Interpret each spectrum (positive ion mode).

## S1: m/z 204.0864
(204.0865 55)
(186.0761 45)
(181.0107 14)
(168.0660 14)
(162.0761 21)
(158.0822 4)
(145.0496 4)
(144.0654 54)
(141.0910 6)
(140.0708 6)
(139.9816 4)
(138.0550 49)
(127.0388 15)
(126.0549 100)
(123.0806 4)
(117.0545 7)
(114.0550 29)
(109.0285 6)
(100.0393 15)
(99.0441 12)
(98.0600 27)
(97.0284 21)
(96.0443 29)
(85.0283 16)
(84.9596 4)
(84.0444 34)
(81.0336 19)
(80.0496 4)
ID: The ion is C8H14NO5+. (p = 1.00). Retention time: 172 s.
Fragment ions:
81.0336: C5H5O+
84.0444: C4H6NO+
85.0283: C4H5O2+
96.0443: C5H6NO+
97.0284: C5H5O2+
98.0600: C5H8NO+
99.0441: C5H7O2+
100.0393: C4H6NO2+
109.0285: C6H5O2+ (C2H9NO3 lost)
114.0550: C5H8NO2+ (C3H6O3 lost)
117.0545: C5H9O3+ (C3H5NO2 lost)
126.0549: C6H8NO2+ (C2H6O3 lost)
127.0388: C6H7O3+ (C2H7NO2 lost)
138.0550: C7H8NO2+ (CH6O3 lost)
140.0708: C7H10NO2+ (CH2O2 + H2O lost)
144.0654: C6H10NO3+ (C2H4O2 lost)
145.0496: C6H9O4+ (C2H5NO lost)
162.0761: C6H12NO4+ (C2H2O lost)
168.0660: C8H10NO3+ (2 H2O lost)
186.0761: C8H12NO4+ (H2O lost)
204.0865: C8H14NO5+ precursor

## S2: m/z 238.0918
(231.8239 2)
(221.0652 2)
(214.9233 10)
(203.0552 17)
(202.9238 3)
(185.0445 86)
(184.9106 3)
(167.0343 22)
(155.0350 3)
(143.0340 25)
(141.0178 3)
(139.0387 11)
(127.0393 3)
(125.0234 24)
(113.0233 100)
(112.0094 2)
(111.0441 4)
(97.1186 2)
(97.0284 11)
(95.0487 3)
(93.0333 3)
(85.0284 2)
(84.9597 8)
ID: C8H16NO7+; most likely C8H12O7 as [M+NH4]+. No structure assigned. (p = 0.98). Retention time: 173 s.
Fragment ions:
97.0284: C5H5O2+
111.0441: C6H7O2+
113.0233: C5H5O3+
125.0234: C6H5O3+
139.0387: C7H7O3+ (CH9NO4 lost)
143.0340: C6H7O4+ (C2H9NO3 lost)
167.0343: C8H7O4+ (H9NO3 lost)
185.0445: C8H9O5+ (2 H2O + NH3 lost)
203.0552: C8H11O6+ (H2O + NH3 lost)
Ranked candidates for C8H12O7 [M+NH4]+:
O=C1OC(C(O)C(O)C(O)CO)C=C1O 0.18
O=C1OC2C(O)CC1(O)OC2C(O)CO 0.10
O=C(O)C1=CC(O)C(O)C(C(O)CO)O1 (in silico) 0.08
O=C(O)C(=O)CC1OCC(O)C(O)C1O 0.05
O=C(O)C(=O)CC1OC(CO)C(O)C1O 0.05
none of these 0.54

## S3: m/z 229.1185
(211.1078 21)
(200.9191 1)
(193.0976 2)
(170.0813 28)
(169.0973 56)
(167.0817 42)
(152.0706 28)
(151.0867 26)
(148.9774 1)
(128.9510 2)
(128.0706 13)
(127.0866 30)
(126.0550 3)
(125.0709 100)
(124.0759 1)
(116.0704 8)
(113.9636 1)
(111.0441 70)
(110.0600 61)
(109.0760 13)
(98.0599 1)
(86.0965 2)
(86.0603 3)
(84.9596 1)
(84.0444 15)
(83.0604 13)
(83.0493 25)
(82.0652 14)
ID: Best ion formula, uncertain: C10H17N2O4+. (p = 0.78). Retention time: 180 s.
Fragment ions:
82.0652: C5H8N+
83.0493: C5H7O+
83.0604: C4H7N2+
84.0444: C4H6NO+
109.0760: C6H9N2+
110.0600: C6H8NO+
111.0441: C6H7O2+
116.0704: C5H10NO2+
125.0709: C6H9N2O+
127.0866: C6H11N2O+
128.0706: C6H10NO2+
151.0867: C8H11N2O+ (C2H6O3 lost)
152.0706: C8H10NO2+ (C2H7NO2 lost)
167.0817: C8H11N2O2+ (C2H6O2 lost)
169.0973: C8H13N2O2+ (C2H4O2 lost)
170.0813: C8H12NO3+ (C2H5NO lost)
211.1078: C10H15N2O3+ (H2O lost)
Ranked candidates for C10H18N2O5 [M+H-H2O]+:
CC(=O)NC1C(O)OC(C)C(O)C1NC(C)=O 0.30
2,4-diacetamido-2,4,6-trideoxy-altrose, CC(=O)NC1C(C)OC(O)C(NC(C)=O)C1O 0.06
none of these 0.64
